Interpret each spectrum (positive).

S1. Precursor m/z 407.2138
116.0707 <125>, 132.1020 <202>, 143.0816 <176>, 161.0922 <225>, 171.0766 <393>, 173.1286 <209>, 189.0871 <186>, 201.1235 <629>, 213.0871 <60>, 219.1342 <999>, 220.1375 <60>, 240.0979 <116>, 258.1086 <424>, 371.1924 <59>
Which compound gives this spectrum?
Ion C16H31N4O8+, likely [M+H]+ of C16H30N4O8; structure open. Estimated probability 1.00. Observed at 61 s.

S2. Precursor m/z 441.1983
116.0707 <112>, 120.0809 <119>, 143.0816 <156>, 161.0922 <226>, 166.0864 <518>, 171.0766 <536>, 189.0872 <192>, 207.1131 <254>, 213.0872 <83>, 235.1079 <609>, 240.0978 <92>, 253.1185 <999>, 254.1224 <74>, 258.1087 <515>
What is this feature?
Ion C19H29N4O8+, likely [M+H]+ of C19H28N4O8; structure open. Likely class: Polypeptides. Estimated probability 1.00. Observed at 87 s.
Ranked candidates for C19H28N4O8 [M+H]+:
  0.10 CC(O)C(NC(=O)C(N)CO)C(=O)NC(CO)C(=O)NC(Cc1ccccc1)C(=O)O (in silico)
  0.90 other

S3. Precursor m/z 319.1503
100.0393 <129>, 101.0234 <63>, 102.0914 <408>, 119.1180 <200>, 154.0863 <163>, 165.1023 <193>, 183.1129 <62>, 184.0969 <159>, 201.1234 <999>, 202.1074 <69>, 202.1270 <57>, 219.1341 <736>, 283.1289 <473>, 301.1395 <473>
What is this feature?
Peaks explained: 301.1395 C13H21N2O6+, 283.1289 C13H19N2O5+, 219.1341 C9H19N2O4+, 201.1234 C9H17N2O3+, 119.1180 C5H15N2O+, 102.0914 C5H12NO+. Ion C13H23N2O7+, likely [M+H]+ of C13H22N2O7; structure open. Estimated probability 0.99. Observed at 100 s.
Ranked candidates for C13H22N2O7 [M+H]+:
  0.16 O=C(O)CCC(=O)NCCCCCN(O)C(=O)CCC(=O)O (in silico)
  0.84 other

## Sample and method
Species: Streptomyces sp.
Instrument: Q Exactive
Sample metadata: extract: methanol; medium: ISP-2 agar; material: culture extract; method: C18 reversed phase, positive mode DDA, Q Exactive; time: 14 days
Study: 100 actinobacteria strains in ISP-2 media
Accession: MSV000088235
